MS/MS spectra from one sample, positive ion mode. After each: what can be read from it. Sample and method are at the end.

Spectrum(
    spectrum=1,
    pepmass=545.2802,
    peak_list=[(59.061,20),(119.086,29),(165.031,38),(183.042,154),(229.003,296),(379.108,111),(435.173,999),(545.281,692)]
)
Unassigned. Eluted at 3.1 min.

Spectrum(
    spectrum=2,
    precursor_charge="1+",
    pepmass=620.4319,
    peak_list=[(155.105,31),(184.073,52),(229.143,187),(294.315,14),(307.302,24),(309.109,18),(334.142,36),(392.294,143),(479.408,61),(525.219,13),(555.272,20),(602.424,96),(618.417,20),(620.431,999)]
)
Ion formula probably C32H63NO8P+. Likely class: Glycerophospholipids. Estimated probability 0.83. Eluted at 3.7 min.
Assigned peaks: 184.073 = C5H15NO4P+; 229.143 = C12H21O4+; 294.315 = C20H40N+; 309.109 = C12H22O7P+; 392.294 = C20H43NO4P+; 479.408 = C30H55O4+ (C2H8NO4P lost); 620.431 = C32H63NO8P+ (precursor)

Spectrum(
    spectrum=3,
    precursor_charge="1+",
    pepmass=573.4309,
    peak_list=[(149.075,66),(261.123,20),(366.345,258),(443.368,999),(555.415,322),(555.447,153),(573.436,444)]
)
C31H61N2O5S+; most likely C31H60N2O5S as [M+H]+. No structure assigned. Likely class: Fatty Acyls. Estimated probability 0.91. Eluted at 5.0 min.
Assigned peaks: 555.415 = C31H59N2O4S+ (H2O lost)
Chance of each structure for C31H60N2O5S [M+H]+: 0.21 CCCCCCCCCCCCCCCCCCCC(=O)SCCNC(=O)CCNC(=O)C(O)C(C)(C)CO (in silico); 0.79 other

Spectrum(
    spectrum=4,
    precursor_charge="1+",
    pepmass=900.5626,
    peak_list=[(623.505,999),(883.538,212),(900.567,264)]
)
Ion formula C47H83NO13P+; adduct and structure open. Likely class: Glycerophospholipids. Estimated probability 1.00. Eluted at 5.1 min.

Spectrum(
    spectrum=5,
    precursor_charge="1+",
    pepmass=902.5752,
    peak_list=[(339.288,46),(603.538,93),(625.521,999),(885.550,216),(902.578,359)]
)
Ion formula C47H85NO13P+; adduct and structure open. Likely class: Glycerophospholipids. Estimated probability 1.00. Eluted at 5.4 min.
Assigned peaks: 339.288 = C21H39O3+; 885.550 = C47H82O13P+ (NH3 lost); 902.578 = C47H85NO13P+ (precursor)

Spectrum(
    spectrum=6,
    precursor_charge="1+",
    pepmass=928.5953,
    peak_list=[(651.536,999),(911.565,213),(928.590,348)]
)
Ion formula C49H87NO13P+; adduct and structure open. Likely class: Glycerophospholipids. Estimated probability 1.00. Eluted at 5.8 min.
Assigned peaks: 911.565 = C49H84O13P+ (NH3 lost); 928.590 = C49H87NO13P+ (precursor)

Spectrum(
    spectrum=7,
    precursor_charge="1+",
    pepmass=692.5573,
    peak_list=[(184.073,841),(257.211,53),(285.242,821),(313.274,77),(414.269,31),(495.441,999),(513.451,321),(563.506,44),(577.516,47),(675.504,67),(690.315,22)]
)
Level 3: PC O-30:0 | C38H78NO7P | [M+H]+. Eluted at 5.8 min.
Assigned peaks: 184.073 = C5H15NO4P+; 257.211 = C15H29O3+; 285.242 = C17H33O3+; 313.274 = C19H37O3+; 495.441 = C31H59O4+ (C7H20NO3P lost); 577.516 = C37H69O4+ (CH10NO3P lost)

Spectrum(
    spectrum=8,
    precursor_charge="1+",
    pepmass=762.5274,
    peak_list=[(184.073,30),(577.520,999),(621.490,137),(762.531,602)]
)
Ion formula C40H77NO10P+; adduct and structure open. Likely class: Glycerophospholipids. Estimated probability 1.00. Eluted at 5.8 min.
Assigned peaks: 577.520 = C37H69O4+ (C3H8NO6P lost); 762.531 = C40H77NO10P+ (precursor)

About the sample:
Organism or sample type: Mus musculus
Run details: material: sciatic nerve; time: 24 weeks of age; treatment: high-fat diet plus streptozotocin, diet reversed to control; strain: C57BL/6
Study: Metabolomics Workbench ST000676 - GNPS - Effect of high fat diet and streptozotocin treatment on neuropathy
